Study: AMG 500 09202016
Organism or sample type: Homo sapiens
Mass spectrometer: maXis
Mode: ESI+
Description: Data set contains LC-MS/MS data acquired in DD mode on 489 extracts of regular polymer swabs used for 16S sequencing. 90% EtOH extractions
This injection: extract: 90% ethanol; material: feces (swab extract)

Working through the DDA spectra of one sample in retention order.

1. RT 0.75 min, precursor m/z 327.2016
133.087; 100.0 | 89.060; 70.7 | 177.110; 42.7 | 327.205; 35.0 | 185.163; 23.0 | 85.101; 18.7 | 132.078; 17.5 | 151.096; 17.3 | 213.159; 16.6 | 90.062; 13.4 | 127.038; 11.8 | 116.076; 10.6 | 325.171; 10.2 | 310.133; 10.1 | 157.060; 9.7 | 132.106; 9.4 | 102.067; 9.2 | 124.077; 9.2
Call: The ion is C14H31O8+. Likely class: Organooxygen compounds. May be an in-source fragment. Estimated probability 0.97.
Peaks:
85.101 C6H13+
89.060 C4H9O2+
133.087 C6H13O3+ loss of C8H18O5
151.096 C6H15O4+ loss of C8H16O4
327.205 C14H31O8+ (precursor)

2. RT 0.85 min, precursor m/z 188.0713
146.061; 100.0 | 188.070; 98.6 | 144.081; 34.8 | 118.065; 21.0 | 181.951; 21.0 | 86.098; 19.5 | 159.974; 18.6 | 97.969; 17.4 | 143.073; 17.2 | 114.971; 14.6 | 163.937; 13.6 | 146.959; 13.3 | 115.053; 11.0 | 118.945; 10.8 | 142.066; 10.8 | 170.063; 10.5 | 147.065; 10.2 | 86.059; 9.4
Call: The ion is C11H10NO2+. Estimated probability 1.00.
Peaks:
118.065 C8H8N+ loss of C3H2O2
142.066 C10H8N+ loss of CH2O2
143.073 C10H9N+•
144.081 C10H10N+ loss of CO2
146.061 C9H8NO+ loss of C2H2O
188.070 C11H10NO2+ (precursor)

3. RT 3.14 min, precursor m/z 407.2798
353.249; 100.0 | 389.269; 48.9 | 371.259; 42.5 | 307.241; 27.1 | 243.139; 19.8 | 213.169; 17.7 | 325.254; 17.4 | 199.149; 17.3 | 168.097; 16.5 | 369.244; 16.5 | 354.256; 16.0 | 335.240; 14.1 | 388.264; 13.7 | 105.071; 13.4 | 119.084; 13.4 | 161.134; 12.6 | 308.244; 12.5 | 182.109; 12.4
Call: The ion is C24H39O5+. Likely class: Steroids and steroid derivatives. Estimated probability 1.00.
Peaks:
182.109 C14H14+•
199.149 C15H19+
325.254 C23H33O+ loss of CH6O4
335.240 C24H31O+ loss of H8O4
353.249 C24H33O2+ loss of 3 H2O
354.256 C24H34O2+•
371.259 C24H35O3+ loss of 2 H2O
388.264 C24H36O4+•
389.269 C24H37O4+ loss of H2O

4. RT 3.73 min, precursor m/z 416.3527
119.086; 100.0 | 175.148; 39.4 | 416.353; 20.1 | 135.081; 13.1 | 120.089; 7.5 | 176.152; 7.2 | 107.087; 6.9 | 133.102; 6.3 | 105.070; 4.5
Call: The ion is C27H46NO2+. Likely class: Steroids and steroid derivatives. Estimated probability 1.00.
Peaks:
105.070 C8H9+
119.086 C9H11+
133.102 C10H13+
135.081 C9H11O+
175.148 C13H19+
416.353 C27H46NO2+ (precursor)

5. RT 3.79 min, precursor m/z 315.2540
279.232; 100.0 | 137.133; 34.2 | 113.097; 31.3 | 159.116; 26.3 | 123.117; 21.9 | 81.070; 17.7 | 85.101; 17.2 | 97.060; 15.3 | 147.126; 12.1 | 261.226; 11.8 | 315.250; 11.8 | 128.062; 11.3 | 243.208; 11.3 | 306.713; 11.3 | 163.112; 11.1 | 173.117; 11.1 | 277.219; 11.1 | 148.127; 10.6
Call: The ion is C18H35O4+. Estimated probability 0.96.
Peaks:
81.070 C6H9+
85.101 C6H13+
113.097 C7H13O+
123.117 C9H15+ loss of C9H20O4
137.133 C10H17+ loss of C8H18O4
163.112 C11H15O+ loss of C7H20O3
173.117 C9H17O3+ loss of C9H18O
279.232 C18H31O2+ loss of 2 H2O

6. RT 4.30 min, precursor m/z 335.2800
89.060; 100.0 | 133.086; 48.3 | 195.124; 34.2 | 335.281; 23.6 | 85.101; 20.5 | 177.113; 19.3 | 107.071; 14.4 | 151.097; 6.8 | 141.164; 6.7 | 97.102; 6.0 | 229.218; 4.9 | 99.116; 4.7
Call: The ion is C18H39O5+. Likely class: Organooxygen compounds. Estimated probability 1.00.
Peaks:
85.101 C6H13+
97.102 C7H13+
107.071 C4H11O3+
141.164 C10H21+ loss of C8H18O5
151.097 C6H15O4+ loss of C12H24O
195.124 C8H19O5+ loss of C10H20
229.218 C14H29O2+ loss of C4H10O3
335.281 C18H39O5+ (precursor)

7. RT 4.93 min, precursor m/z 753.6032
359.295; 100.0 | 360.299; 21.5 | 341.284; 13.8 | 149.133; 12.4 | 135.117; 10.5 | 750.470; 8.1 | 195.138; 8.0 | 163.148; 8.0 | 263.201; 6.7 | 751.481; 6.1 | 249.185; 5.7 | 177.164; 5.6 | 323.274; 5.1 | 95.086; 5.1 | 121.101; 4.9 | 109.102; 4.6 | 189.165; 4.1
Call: The ion is C48H81O6+. Likely class: Steroids and steroid derivatives. Estimated probability 1.00.
Peaks:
95.086 C7H11+
109.102 C8H13+
121.101 C9H13+
135.117 C10H15+
149.133 C11H17+
163.148 C12H19+
177.164 C13H21+
189.165 C14H21+
195.138 C12H19O2+
249.185 C16H25O2+
263.201 C17H27O2+
323.274 C24H35+
341.284 C24H37O+
359.295 C24H39O2+

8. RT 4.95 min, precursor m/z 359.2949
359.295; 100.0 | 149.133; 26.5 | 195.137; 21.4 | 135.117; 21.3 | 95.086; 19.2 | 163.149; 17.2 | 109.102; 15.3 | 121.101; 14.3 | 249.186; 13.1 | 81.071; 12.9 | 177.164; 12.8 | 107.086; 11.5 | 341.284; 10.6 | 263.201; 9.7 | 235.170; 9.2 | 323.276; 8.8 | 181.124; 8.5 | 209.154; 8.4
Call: The ion is C24H39O2+. Likely class: Steroids and steroid derivatives. Estimated probability 1.00.
Peaks:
81.071 C6H9+
95.086 C7H11+
107.086 C8H11+
109.102 C8H13+
121.101 C9H13+
135.117 C10H15+
149.133 C11H17+
163.149 C12H19+ loss of C12H20O2
177.164 C13H21+ loss of C11H18O2
209.154 C13H21O2+ loss of C11H18
235.170 C15H23O2+ loss of C9H16
249.186 C16H25O2+ loss of C8H14
263.201 C17H27O2+ loss of C7H12
323.276 C24H35+ loss of 2 H2O
341.284 C24H37O+ loss of H2O
359.295 C24H39O2+ (precursor)

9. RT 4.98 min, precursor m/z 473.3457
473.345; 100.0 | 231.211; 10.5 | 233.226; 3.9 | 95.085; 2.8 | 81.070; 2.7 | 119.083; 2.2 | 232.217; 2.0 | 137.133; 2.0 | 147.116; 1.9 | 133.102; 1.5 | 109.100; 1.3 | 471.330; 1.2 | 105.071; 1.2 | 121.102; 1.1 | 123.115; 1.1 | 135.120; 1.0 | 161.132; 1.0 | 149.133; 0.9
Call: Ion C24H50NaO7+, likely [M+Na]+ of C24H50O7; structure open. Likely class: Organooxygen compounds. Another ion of the same compound would help confirm this. Estimated probability 0.91.
Peaks:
81.070 C6H9+
95.085 C7H11+
121.102 C9H13+
133.102 C10H13+
137.133 C10H17+
149.133 C11H17+
161.132 C12H17+
231.211 C17H27+
473.345 C24H50NaO7+ (precursor)

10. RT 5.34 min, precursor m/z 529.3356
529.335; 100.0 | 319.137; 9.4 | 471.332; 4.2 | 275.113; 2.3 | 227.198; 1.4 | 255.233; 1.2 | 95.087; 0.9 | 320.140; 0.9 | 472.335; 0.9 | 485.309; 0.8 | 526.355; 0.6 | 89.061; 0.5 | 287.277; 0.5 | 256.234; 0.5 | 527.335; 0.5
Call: Ion C26H50NaO9+, likely [M+Na]+ of C26H50O9; structure open. Estimated probability 0.97.
Candidates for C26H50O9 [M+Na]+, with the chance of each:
CCCCCCCCCCCCCC(=O)OCCOCCOCCOCCOCCOCC(=O)O (in silico): 0.21
other: 0.79
Peaks:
95.087 C7H11+
255.233 C16H31O2+
319.137 C12H24NaO8+
485.309 C24H46NaO8+ loss of C2H4O
529.335 C26H50NaO9+ (precursor)

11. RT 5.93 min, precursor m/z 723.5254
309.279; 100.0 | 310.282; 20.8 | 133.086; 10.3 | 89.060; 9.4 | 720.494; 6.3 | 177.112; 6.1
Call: Ion C38H75O12+, likely [M+H]+ of C38H74O12; structure open. Estimated probability 0.94.
Candidates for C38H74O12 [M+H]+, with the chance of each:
CCCCCCCCC=CCCCCCCCC(=O)OCCOCCOCCOCCOCCOCCOCCOCCOCCOCCO (in silico): 0.19
other: 0.81
Peaks:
89.060 C4H9O2+
133.086 C6H13O3+
177.112 C8H17O4+
309.279 C20H37O2+

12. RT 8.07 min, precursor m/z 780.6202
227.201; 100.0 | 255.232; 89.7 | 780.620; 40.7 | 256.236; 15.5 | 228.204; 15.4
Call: Ion C42H86NO11+, likely [M+NH4]+ of C42H82O11; structure open. Likely class: Glycerolipids. Estimated probability 0.95.
Candidates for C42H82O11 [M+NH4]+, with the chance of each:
CCCCCCCCCCCCCC(=O)OCCOCCOCCOCCOCCOCCOCCOCCOC(=O)CCCCCCCCCCC (in silico): 0.21
other: 0.79
Peaks:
227.201 C14H27O2+
255.232 C16H31O2+
780.620 C42H86NO11+ (precursor)
